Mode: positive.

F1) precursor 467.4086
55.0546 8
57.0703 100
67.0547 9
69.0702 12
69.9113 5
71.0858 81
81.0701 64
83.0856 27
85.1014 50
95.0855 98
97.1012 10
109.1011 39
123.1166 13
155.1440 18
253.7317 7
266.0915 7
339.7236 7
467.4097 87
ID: Tentative composition C29H55O4+. RT 10.6 min.

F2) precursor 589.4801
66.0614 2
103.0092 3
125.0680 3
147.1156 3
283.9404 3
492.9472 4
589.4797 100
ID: Unassigned. RT 10.7 min.

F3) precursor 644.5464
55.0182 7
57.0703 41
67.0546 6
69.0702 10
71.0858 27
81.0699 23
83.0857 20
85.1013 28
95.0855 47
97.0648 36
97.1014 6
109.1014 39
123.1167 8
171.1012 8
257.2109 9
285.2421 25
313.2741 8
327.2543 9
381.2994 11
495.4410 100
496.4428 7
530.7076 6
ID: Ion formula C37H74NO7+; adduct and structure open. Likely class: Glycerolipids. Confidence 0.99. RT 10.7 min.

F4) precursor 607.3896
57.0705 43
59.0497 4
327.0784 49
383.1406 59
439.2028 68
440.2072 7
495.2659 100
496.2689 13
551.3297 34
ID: C38H56O4P+; most likely C38H55O4P as [M+H]+. No structure assigned. Likely class: Organic phosphoric acids and derivatives. Confidence 0.97. RT 10.8 min.
Structure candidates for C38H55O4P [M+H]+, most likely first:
  0.15 CC(C)(C)c1ccc(OP(=O)(Oc2ccc(C(C)(C)C)cc2C(C)(C)C)Oc2ccc(C(C)(C)C)cc2C(C)(C)C)cc1 (in silico)
  0.14 (2-tert-butylphenyl) bis(2,4-ditert-butylphenyl) phosphate, CC(C)(C)c1ccc(OP(=O)(Oc2ccccc2C(C)(C)C)Oc2ccc(C(C)(C)C)cc2C(C)(C)C)c(C(C)(C)C)c1
  0.71 something else

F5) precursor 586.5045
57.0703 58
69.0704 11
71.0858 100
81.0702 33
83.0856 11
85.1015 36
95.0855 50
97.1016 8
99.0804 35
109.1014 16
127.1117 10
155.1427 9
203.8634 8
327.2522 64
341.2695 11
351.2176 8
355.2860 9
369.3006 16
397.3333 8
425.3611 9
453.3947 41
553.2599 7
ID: [M+NH4]+ of TG 31:0, C34H64O6 (rule-based lipid annotation). RT 10.8 min.

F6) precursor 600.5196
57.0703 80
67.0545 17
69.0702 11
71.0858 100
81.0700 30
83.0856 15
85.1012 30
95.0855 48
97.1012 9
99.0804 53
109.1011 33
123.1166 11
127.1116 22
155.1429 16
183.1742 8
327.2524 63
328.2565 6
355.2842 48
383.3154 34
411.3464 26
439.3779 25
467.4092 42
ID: triacylglycerol; TG 32:0; C35H66O6; [M+NH4]+. Only the total of carbons and double bonds is known. RT 11.0 min.

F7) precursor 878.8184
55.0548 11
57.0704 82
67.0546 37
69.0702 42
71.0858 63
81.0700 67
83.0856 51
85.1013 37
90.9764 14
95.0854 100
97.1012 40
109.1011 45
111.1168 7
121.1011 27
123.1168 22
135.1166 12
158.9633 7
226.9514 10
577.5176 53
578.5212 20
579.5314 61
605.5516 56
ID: [M+NH4]+ of TG 52:1, C55H104O6 (rule-based lipid annotation). RT 11.0 min.

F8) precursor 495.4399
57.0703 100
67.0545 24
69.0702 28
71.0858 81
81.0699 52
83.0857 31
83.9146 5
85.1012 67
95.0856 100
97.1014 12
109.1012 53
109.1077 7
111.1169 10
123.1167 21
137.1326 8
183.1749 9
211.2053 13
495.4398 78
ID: C31H59O4+; most likely C31H60O5 as [M+H-H2O]+. No structure assigned. Likely class: Glycerolipids. Confidence 1.00. RT 11.1 min.

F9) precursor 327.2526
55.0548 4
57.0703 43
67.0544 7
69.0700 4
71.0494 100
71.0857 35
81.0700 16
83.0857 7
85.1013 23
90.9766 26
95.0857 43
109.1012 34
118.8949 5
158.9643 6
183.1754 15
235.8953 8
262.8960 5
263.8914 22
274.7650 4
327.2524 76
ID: Ion formula C19H35O4+; adduct and structure open. Likely class: Glycerolipids. May be an in-source fragment. Confidence 1.00. RT 11.2 min.

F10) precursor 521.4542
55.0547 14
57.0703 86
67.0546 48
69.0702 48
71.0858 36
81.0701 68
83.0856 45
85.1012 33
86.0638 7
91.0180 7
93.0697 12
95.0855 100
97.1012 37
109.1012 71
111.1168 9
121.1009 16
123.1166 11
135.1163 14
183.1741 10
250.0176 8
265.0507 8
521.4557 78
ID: C33H61O4+; most likely C33H62O5 as [M+H-H2O]+. No structure assigned. Likely class: Glycerolipids. Confidence 0.92. RT 11.2 min.

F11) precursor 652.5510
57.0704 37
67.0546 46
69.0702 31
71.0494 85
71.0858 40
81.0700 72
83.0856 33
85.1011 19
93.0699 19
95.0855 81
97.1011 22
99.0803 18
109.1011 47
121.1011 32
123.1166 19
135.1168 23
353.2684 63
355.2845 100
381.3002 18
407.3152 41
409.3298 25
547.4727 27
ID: Lipid: TG 36:2 (C39H70O6, [M+NH4]+). RT 11.2 min.

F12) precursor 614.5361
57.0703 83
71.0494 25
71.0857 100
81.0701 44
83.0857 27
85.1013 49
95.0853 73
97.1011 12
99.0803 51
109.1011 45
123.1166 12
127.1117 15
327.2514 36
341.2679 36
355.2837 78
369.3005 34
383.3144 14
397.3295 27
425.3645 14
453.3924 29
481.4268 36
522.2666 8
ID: [M+NH4]+ of TG 33:0, C36H68O6 (rule-based lipid annotation). RT 11.4 min.

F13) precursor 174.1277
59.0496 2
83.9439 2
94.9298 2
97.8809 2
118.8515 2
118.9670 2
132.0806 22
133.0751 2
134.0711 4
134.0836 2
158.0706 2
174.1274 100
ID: C12H16N+; most likely C12H15N as [M+H]+. No structure assigned. Confidence 0.98. RT 11.5 min.

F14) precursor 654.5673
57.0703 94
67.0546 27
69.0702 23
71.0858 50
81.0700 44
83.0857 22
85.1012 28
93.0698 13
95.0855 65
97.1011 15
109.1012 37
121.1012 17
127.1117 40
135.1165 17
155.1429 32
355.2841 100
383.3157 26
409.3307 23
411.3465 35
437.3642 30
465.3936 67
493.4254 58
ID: Lipid: TG 36:1 (C39H72O6, [M+NH4]+). Sum composition; the individual chains are not resolved. RT 11.7 min.

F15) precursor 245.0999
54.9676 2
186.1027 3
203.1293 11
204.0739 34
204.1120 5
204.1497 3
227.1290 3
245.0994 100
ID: Unassigned. RT 11.7 min.

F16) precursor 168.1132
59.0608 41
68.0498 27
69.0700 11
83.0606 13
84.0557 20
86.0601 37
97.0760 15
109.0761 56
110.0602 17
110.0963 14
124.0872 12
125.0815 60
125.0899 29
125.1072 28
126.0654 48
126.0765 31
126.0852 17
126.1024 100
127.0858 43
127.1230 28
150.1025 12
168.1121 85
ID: Ion formula C8H14N3O+; adduct and structure open. Confidence 0.96. RT 11.8 min.

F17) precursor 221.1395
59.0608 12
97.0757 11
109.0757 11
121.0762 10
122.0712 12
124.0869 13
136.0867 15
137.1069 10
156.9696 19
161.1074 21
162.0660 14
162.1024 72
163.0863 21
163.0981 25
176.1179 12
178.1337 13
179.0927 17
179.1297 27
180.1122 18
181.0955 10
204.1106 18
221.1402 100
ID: Tentative composition C11H17N4O+. Confidence 0.59. RT 11.8 min.

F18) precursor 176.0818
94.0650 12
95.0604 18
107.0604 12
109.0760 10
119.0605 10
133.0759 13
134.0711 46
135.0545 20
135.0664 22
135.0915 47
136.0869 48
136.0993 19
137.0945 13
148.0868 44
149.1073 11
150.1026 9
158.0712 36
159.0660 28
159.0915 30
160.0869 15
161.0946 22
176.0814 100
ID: Ion formula C9H10N3O+; adduct and structure open. Confidence 0.92. RT 11.8 min.

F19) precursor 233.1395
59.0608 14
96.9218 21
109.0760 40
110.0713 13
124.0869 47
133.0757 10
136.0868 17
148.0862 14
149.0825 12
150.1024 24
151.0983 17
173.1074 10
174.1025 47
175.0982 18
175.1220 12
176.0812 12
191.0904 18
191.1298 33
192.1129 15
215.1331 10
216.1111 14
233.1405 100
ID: Tentative composition C12H17N4O+. Confidence 0.78. RT 11.8 min.

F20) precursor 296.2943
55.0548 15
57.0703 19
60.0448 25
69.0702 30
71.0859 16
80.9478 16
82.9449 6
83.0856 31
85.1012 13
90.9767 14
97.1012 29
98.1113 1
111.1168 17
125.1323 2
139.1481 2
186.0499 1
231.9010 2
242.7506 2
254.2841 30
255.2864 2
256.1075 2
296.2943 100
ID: Ion formula C19H38NO+; adduct and structure open. Confidence 1.00. RT 11.8 min.

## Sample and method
Source given for the study: food fermentation metagenome
Acquired on: Q Exactive
Preparation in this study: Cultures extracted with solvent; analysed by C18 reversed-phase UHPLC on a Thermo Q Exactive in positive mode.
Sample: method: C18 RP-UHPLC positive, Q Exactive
Data set: cheese cultures - Jan 2018
